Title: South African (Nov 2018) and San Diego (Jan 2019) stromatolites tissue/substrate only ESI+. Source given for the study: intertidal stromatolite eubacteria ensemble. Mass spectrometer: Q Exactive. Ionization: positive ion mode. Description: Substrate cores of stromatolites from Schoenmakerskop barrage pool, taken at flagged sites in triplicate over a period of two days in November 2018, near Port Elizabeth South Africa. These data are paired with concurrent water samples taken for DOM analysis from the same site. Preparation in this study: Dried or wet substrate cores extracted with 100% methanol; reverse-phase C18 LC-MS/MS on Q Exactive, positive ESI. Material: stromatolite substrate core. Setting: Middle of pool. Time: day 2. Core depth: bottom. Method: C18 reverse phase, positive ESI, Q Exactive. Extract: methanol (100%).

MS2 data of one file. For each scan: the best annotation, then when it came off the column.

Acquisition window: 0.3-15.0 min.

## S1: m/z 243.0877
{"peak_list": {"82.8841": 1, "119.0854": [1, "C9H11+ loss of C3N4O2"], "147.0804": [1, "C10H11O+ loss of C2N4O"], "161.0962": 1, "172.0868": [15, "C10H10N3+ loss of C2HNO2"], "189.0917": 2, "198.0661": [3, "C11H8N3O+ loss of CH3NO"], "200.0809": [4, "C11H10N3O+ loss of HNCO"], "207.1010": 1, "216.0770": [15, "C11H10N3O2+ loss of HCN"], "218.0918": 1, "243.0876": [100, "precursor"]}}
ID: Best structure, with high confidence: lumichrome, Cc1cc2nc3[nH]c(=O)[nH]c(=O)c3nc2cc1C (C12H10N4O2, [M+H]+). Likely class: Pteridines and derivatives. (p = 0.93). RT = 173 s.
Chance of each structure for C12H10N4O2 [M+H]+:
0.93 lumichrome, Cc1cc2nc3[nH]c(=O)[nH]c(=O)c3nc2cc1C
0.07 none of these

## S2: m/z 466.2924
{"peak_list": {"81.0698": 3, "294.2785": 4, "325.2737": [39, "C20H37O3+ loss of C2H8NO4P"], "363.2864": 27, "379.2818": 100}}
ID: lysophosphatidylethanolamine; LPE 17:1; C22H44NO7P; [M+H]+. RT = 286 s

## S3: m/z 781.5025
{"peak_list": {"119.0856": 4, "141.0517": 3, "145.1008": 3, "215.0890": [100, "C8H16NaO5+"], "252.1434": 4, "589.4037": [13, "C40H54NaO2+ loss of C8H16O5"], "781.4984": [14, "precursor"]}}
ID: Ion C48H70NaO7+, likely [M+Na]+ of C48H70O7; structure open. Likely class: Prenol lipids. (p = 0.97). RT = 488 s.
Chance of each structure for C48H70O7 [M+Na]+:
0.43 Myxol 2'-(2,4-di-O-methyl-fucoside), COC1C(C)OC(OC(C=CC(C)=CC=CC(C)=CC=CC(C)=CC=CC=C(C)C=CC=C(C)C=CC2=C(C)CC(O)CC2(C)C)C(C)(C)O)C(OC)C1O
0.57 none of these

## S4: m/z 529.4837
{"peak_list": {"81.0700": [95, "C6H9+"], "83.0854": [26, "C6H11+"], "93.0699": [14, "C7H9+"], "95.0855": [100, "C7H11+"], "97.1011": [39, "C7H13+"], "107.0855": [17, "C8H11+"], "109.1011": [61, "C8H13+"], "111.1168": [19, "C8H15+"], "121.1010": [26, "C9H13+"], "123.1166": [32, "C9H15+"], "135.1165": [24, "C10H15+"], "149.1325": [14, "C11H17+"], "383.3690": 9, "401.3791": 26, "417.4083": [13, "C29H53O+ loss of C3H12O4"], "419.3879": 20, "443.4247": [18, "C31H55O+ loss of CH10O4"], "461.4373": [20, "C31H57O2+ loss of CH8O3"]}}
ID: Ion C32H65O5+, likely [M+H]+ of C32H64O5; structure open. (p = 0.91). RT = 523 s

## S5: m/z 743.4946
{"peak_list": {"86.0920": 10, "86.0966": [73, "C5H12N+"], "120.0808": [100, "C8H10N+"], "154.1590": [30, "C10H20N+"], "172.1330": [8, "C9H18NO2+"], "188.1431": [60, "C13H18N+"], "234.1121": [10, "C13H16NO3+"], "234.1478": [10, "C14H20NO2+"], "256.2272": [21, "C15H30NO2+"], "284.7775": 7, "302.1737": 15, "319.2019": [54, "C18H27N2O3+"], "352.2833": 12, "369.3108": [29, "C21H41N2O3+"], "387.2647": [20, "C23H35N2O3+"], "415.2597": [15, "C24H35N2O4+"], "437.3724": [10, "C26H49N2O3+"], "715.5045": 47}}
ID: Ion C41H67N4O8+, likely [M+H]+ of C41H66N4O8; structure open. Likely class: Peptidomimetics. (p = 0.93). RT = 479 s

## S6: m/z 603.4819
{"peak_list": {"81.0701": [52, "C6H9+"], "83.0857": [34, "C6H11+"], "85.1014": [13, "C6H13+"], "93.0697": [16, "C7H9+"], "95.0856": [100, "C7H11+"], "97.1011": [44, "C7H13+"], "107.0858": [16, "C8H11+"], "109.1013": [48, "C8H13+"], "111.0805": [17, "C7H11O+"], "111.1168": [27, "C8H15+"], "121.1014": [32, "C9H13+"], "123.1168": [24, "C9H15+"], "135.1169": [25, "C10H15+"], "137.1325": [20, "C10H17+"], "149.1331": [15, "C11H17+"], "387.3985": 37, "405.4078": [43, "C28H53O+ loss of C6H14O7"], "423.4196": [79, "C28H55O2+ loss of C6H12O6"]}}
ID: Ion C34H67O8+, likely [M+H]+ of C34H66O8; structure open. (p = 0.90). RT = 445 s

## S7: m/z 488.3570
{"peak_list": {"100.0756": 4, "118.0861": [16, "C5H12NO2+"], "252.1441": [100, "C10H22NO6+"], "408.3441": 3, "470.3480": [35, "C26H48NO6+ loss of H2O"], "488.3578": [43, "precursor"]}}
ID: Best ion formula, uncertain: C26H50NO7+. (p = 0.74). RT = 283 s

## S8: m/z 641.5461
{"peak_list": {"115.0865": [100, "C5H11N2O+"], "116.0704": [13, "C5H10NO2+"], "159.0768": 3, "319.3098": 3, "347.3046": [7, "C22H39N2O+"], "365.3162": [29, "C22H41N2O2+"], "366.3002": [11, "C22H40NO3+"], "383.3269": [12, "C22H43N2O3+"], "641.5470": [27, "precursor"]}}
ID: Ion C37H73N2O6+, likely [M+H]+ of C37H72N2O6; structure open. Likely class: Carboxylic acids and derivatives. (p = 0.91). RT = 525 s.
Chance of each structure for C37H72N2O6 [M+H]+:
0.12 CC(C)CCCCCCCCCCCC(CC(=O)NC(CCCN)C(=O)O)OC(=O)CC(O)CCCCCCCCCC(C)C (in silico)
0.04 CC(C)CCCCCCCCCCCC(O)CC(=O)NC(CCCN)C(=O)OC(CCCCCCCCCC(C)C)CC(=O)O (in silico)
0.84 none of these

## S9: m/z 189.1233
{"peak_list": {"84.0809": [11, "C5H10N+ loss of C3H7NO3"], "86.0965": [31, "C5H12N+ loss of C3H5NO3"], "88.9525": 3, "111.0439": [20, "C6H7O2+ loss of C2H10N2O"], "112.0756": [100, "C6H10NO+ loss of C2H7NO2"], "125.0598": [7, "C7H9O2+ loss of CH8N2O"], "126.0911": [13, "C7H12NO+ loss of CH5NO2"], "126.9556": 4, "129.0739": 4, "129.1021": [18, "C6H13N2O+ loss of C2H4O2"], "130.0496": [5, "C5H8NO3+ loss of C3H9N"], "130.0649": 5, "130.0859": [14, "C6H12NO2+ loss of C2H5NO"], "144.1016": 3, "153.0544": 4, "154.0862": 4, "172.0964": [20, "C8H14NO3+ loss of NH3"], "189.1233": [39, "precursor"]}}
ID: Ion C8H17N2O3+, likely [M+H]+ of C8H16N2O3; structure open. Likely class: Carboxylic acids and derivatives. (p = 0.95). RT = 25 s

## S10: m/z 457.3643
{"peak_list": {"83.0606": [7, "C4H7N2+"], "83.0855": 3, "84.0445": [34, "C4H6NO+"], "97.1012": [4, "C7H13+"], "101.0709": [7, "C4H9N2O+"], "102.0550": [5, "C4H8NO2+"], "129.0658": [20, "C5H9N2O2+"], "130.0499": [100, "C5H8NO3+"], "147.0764": [25, "C5H11N2O3+"], "293.2835": [7, "C20H37O+ loss of C5H12N2O4"], "310.3098": [6, "C20H40NO+ loss of C5H9NO4"], "328.3201": 3, "422.3266": [6, "C25H44NO4+ loss of H2O + NH3"], "439.3516": [5, "C25H47N2O4+ loss of H2O"]}}
ID: Ion C25H49N2O5+, likely [M+H]+ of C25H48N2O5; structure open. Likely class: Carboxylic acids and derivatives. (p = 1.00). RT = 374 s.
Chance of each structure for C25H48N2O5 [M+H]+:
0.20 CCCCCCCCCCCCCCCCCC(O)CC(=O)NC(CCC(N)=O)C(=O)O (in silico)
0.80 none of these

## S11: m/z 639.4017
{"peak_list": {"237.8038": 1, "285.0671": 1, "370.2781": 1, "467.2911": [3, "C31H40NaO2+ loss of C9H16O3"], "469.2661": 2, "485.3044": 11, "547.3399": 3, "621.3902": [11, "C40H54NaO4+ loss of H2O"], "639.4017": [100, "precursor"]}}
ID: Ion C40H56NaO5+, likely [M+Na]+ of C40H56O5; structure open. Likely class: Prenol lipids. (p = 0.92). RT = 331 s.
Chance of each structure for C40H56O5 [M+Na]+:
0.28 Fucoxanthinol, CC(C=C=C1C(C)(C)CC(O)CC1(C)O)=CC=CC(C)=CC=CC=C(C)C=CC=C(C)C(=O)CC12OC1(C)CC(O)CC2(C)C
0.03 Allenicmytiloxanthin, CC(C=C=C1C(C)(C)CC(O)CC1(C)O)=CC=CC(C)=CC=CC=C(C)C=CC=C(C)C(O)=CC(=O)C1(C)CC(O)CC1(C)C
0.69 none of these

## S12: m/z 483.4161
{"peak_list": {"81.0699": [3, "C6H9+"], "88.0755": [4, "C4H10NO+"], "95.0853": [2, "C7H11+"], "109.1016": [2, "C8H13+"], "112.0754": [5, "C6H10NO+"], "116.0706": [42, "C5H10NO2+"], "158.0812": [16, "C7H12NO3+"], "162.0555": 2, "164.8029": 2, "191.0987": 2, "207.7833": 2, "406.3315": [8, "C25H44NO3+ loss of C3H11NO"], "424.3424": [20, "C25H46NO4+ loss of C3H9N"], "483.4156": [100, "precursor"]}}
ID: Best ion formula, uncertain: C28H55N2O4+. Likely class: Carboxylic acids and derivatives. (p = 0.70). RT = 297 s

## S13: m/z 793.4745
{"peak_list": {"84.0809": [10, "C5H10N+"], "86.0966": [9, "C5H12N+"], "95.0491": [8, "C6H7O+"], "120.0808": [100, "C8H10N+"], "186.1275": [12, "C13H16N+"], "188.1434": [24, "C13H18N+"], "214.1227": [14, "C14H16NO+"], "232.1328": [10, "C14H18NO2+"], "242.1174": [8, "C15H16NO2+"], "256.2273": [11, "C15H30NO2+"], "302.1753": [8, "C18H24NO3+"], "317.1856": [7, "C18H25N2O3+"], "363.1909": [8, "C19H27N2O5+"], "403.2954": [12, "C24H39N2O3+"], "497.3371": [7, "C30H45N2O4+"], "600.4011": 8, "747.4692": [21, "C43H63N4O7+ loss of CH2O2"], "775.4648": [7, "C44H63N4O8+ loss of H2O"]}}
ID: Ion C44H65N4O9+, likely [M+H]+ of C44H64N4O9; structure open. Likely class: Peptidomimetics. (p = 0.97). RT = 422 s

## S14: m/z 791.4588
{"peak_list": {"86.0964": [14, "C5H12N+"], "105.0699": [6, "C8H9+"], "120.0807": [100, "C8H10N+"], "188.1432": [65, "C13H18N+"], "216.1383": [4, "C14H18NO+"], "234.1125": [6, "C13H16NO3+"], "234.1486": [9, "C14H20NO2+"], "252.1960": [6, "C15H26NO2+"], "270.2060": [17, "C15H28NO3+"], "302.1742": [10, "C18H24NO3+"], "319.2014": [29, "C18H27N2O3+"], "347.1971": [6, "C19H27N2O4+"], "387.2643": [12, "C23H35N2O3+"], "415.2578": [11, "C24H35N2O4+"], "417.2745": [19, "C24H37N2O4+"], "485.3378": [7, "C29H45N2O4+"], "616.3953": [5, "C34H54N3O7+ loss of C10H9NO2"], "763.4633": [25, "C43H63N4O8+ loss of CO"]}}
ID: Ion C44H63N4O9+, likely [M+H]+ of C44H62N4O9; structure open. (p = 0.96). RT = 345 s

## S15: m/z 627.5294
{"peak_list": {"115.0865": [100, "C5H11N2O+"], "116.0705": [9, "C5H10NO2+"], "159.0767": 3, "333.2906": [9, "C21H37N2O+"], "351.3006": [25, "C21H39N2O2+"], "352.2853": [9, "C21H38NO3+"], "369.3103": [11, "C21H41N2O3+"], "627.5327": [22, "precursor"]}}
ID: Ion C36H71N2O6+, likely [M+H]+ of C36H70N2O6; structure open. Likely class: Carboxylic acids and derivatives. (p = 0.90). RT = 499 s

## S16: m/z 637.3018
{"peak_list": {"444.2363": 3, "458.2462": 5, "459.2175": 5, "472.2253": 5, "485.2342": 7, "492.5148": 4, "499.2166": 4, "503.2434": 5, "513.2297": 4, "517.2602": 5, "527.9457": 3, "535.2714": [14, "C33H35N4O3+ loss of C4H6O3"], "545.2542": [100, "C34H33N4O3+ loss of C3H8O3"], "563.2600": 4, "573.2500": [19, "C35H33N4O4+ loss of C2H8O2"], "577.2781": [4, "C35H37N4O4+ loss of C2H4O2"], "605.2752": [54, "C36H37N4O5+ loss of CH4O"], "637.3022": [70, "precursor"]}}
ID: Ion C37H41N4O6+, likely [M+H]+ of C37H40N4O6; structure open. Likely class: Tetrapyrroles and derivatives. (p = 0.98). RT = 524 s.
Chance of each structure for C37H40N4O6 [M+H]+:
0.26 C=Cc1c(C)c2cc3nc(c(CC(=O)OC)c4nc(cc5[nH]c(cc1[nH]2)c(C)c5CC)C(C)=C4C(=O)OC)C(=CCC(=O)OC)C3C
0.03 C=Cc1c(C)c2cc3nc(c(CCC(=O)OC)c4nc(cc5[nH]c(cc1[nH]2)c(C)c5CC)C(C)=C4C(=O)OC)C(CCC(=O)O)=C3C
0.71 none of these

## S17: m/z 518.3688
{"peak_list": {"81.0700": [15, "C6H9+"], "83.0858": [9, "C6H11+"], "84.0444": [8, "C4H6NO+"], "85.0285": [6, "C4H5O2+"], "95.0855": [14, "C7H11+"], "97.1012": [6, "C7H13+"], "102.0549": [13, "C4H8NO2+"], "109.1009": [8, "C8H13+"], "306.3164": [14, "C21H40N+"], "324.3256": [81, "C21H42NO+ loss of C6H10O7"], "342.3369": [52, "C21H44NO2+ loss of C6H8O6"], "348.3265": [6, "C23H42NO+ loss of C4H10O7"], "366.3365": [16, "C23H44NO2+ loss of C4H8O6"], "384.3485": [8, "C23H46NO3+ loss of C4H6O5"], "407.3415": 15, "482.3473": [12, "C27H48NO6+ loss of 2 H2O"], "500.3563": [23, "C27H50NO7+ loss of H2O"], "518.3687": [100, "precursor"]}}
ID: Best ion formula, uncertain: C27H52NO8+. (p = 0.76). RT = 281 s

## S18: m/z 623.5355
{"peak_list": {"83.0860": 3, "115.0865": [100, "C5H11N2O+"], "116.0705": [8, "C5H10NO2+"], "133.0970": 3, "141.0660": 3, "333.2906": [6, "C21H37N2O+"], "351.3010": [20, "C21H39N2O2+"], "352.2859": [4, "C21H38NO3+"], "369.3112": [12, "C21H41N2O3+"], "377.3164": [4, "C23H41N2O2+"], "391.0941": 3, "605.5291": 5, "623.5394": [22, "precursor"]}}
ID: Ion C37H71N2O5+, likely [M+H]+ of C37H70N2O5; structure open. Likely class: Carboxylic acids and derivatives. (p = 0.98). RT = 566 s.
Chance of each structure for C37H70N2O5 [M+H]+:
0.30 CCCCCCC=CCCCCCCCC(=O)OC(CCCCCCCC)CCCCCCC(=O)NC(CCCN)C(=O)O
0.06 CCCCCCC=CCCCCCCCC(=O)OC(CCCCCCC)CCCCCCCC(=O)NC(CCCN)C(=O)O (in silico)
0.05 CCCCCCC=CCCCCCCCC(=O)OC(CCCCCCCCCCCCC)CC(=O)NC(CCCN)C(=O)O (in silico)
0.59 none of these

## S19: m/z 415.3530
{"peak_list": {"115.0865": [100, "C5H11N2O+"], "116.0705": [10, "C5H10NO2+"], "133.0970": [3, "C5H13N2O2+"], "379.3318": [9, "C23H43N2O2+ loss of 2 H2O"], "397.3422": [11, "C23H45N2O3+ loss of H2O"], "415.3526": [6, "precursor"]}}
ID: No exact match. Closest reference: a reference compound, CCCCCCCCCCCCCCCCCC(=O)NC(CCCN)C(=O)O ([M+H]+ 399.3581), shifted by +15.9949 (+O). So [M+H]+ of C23H46N2O4. Likely change: an extra oxygen (hydroxylated or oxidized form). Treat the relationship as a lead only. RT = 282 s

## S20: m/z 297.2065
{"peak_list": {"81.0701": [13, "C6H9+"], "93.0699": [6, "C7H9+"], "95.0856": [11, "C7H11+"], "99.0804": [17, "C6H11O+ loss of C11H18O3"], "109.0647": [8, "C7H9O+ loss of C10H20O3"], "121.1010": [6, "C9H13+ loss of C8H16O4"], "145.1008": [6, "C11H13+ loss of C6H16O4"], "149.0960": [7, "C10H13O+ loss of C7H16O3"], "153.1273": [9, "C10H17O+ loss of C7H12O3"], "163.1120": [20, "C11H15O+ loss of C6H14O3"], "165.1272": [39, "C11H17O+ loss of C6H12O3"], "223.1336": [6, "C13H19O3+ loss of C4H10O"], "232.9280": 29, "233.1899": [57, "C16H25O+ loss of CH2O2 + H2O"], "250.9377": 12, "261.1847": [20, "C17H25O2+ loss of 2 H2O"], "279.1954": [100, "C17H27O3+ loss of H2O"], "279.2271": 9}}
ID: The ion is C17H29O4+. (p = 0.99). RT = 267 s

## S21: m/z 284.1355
{"peak_list": {"81.0336": [18, "C5H5O+"], "84.9596": 5, "136.0615": [17, "C5H6N5+ loss of C6H12O4"], "152.0572": [16, "C5H6N5O+ loss of C6H12O3"], "166.0722": [47, "C6H8N5O+ loss of C5H10O3"], "167.0795": 6, "168.0875": [27, "C6H10N5O+ loss of C5H8O3"], "178.0723": [30, "C7H8N5O+ loss of C4H10O3"], "180.0882": [7, "C7H10N5O+ loss of C4H8O3"], "189.0771": [8, "C9H9N4O+ loss of C2H9NO3"], "192.0878": [22, "C8H10N5O+ loss of C3H8O3"], "206.1036": [59, "C9H12N5O+ loss of C2H6O3"], "216.0885": [7, "C10H10N5O+ loss of CH8O3"], "221.1033": [7, "C10H13N4O2+ loss of CH5NO2"], "234.0984": [52, "C10H12N5O2+ loss of CH6O2"], "252.1087": [10, "C10H14N5O3+ loss of CH4O"], "266.1245": [98, "C11H16N5O3+ loss of H2O"], "284.1354": [100, "precursor"]}}
ID: Ion C11H18N5O4+, likely [M+H]+ of C11H17N5O4; structure open. (p = 0.83). RT = 22 s

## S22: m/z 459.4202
{"peak_list": {"81.0699": [8, "C6H9+"], "93.0699": [6, "C7H9+"], "95.0854": [14, "C7H11+"], "105.0701": [6, "C8H9+"], "109.0648": [9, "C7H9O+"], "133.1008": [10, "C10H13+"], "251.7584": 6, "415.3928": [100, "C29H51O+ loss of C2H4O"], "441.4071": [10, "C31H53O+ loss of H2O"]}}
ID: Best ion formula, uncertain: C31H55O2+. (p = 0.84). RT = 488 s
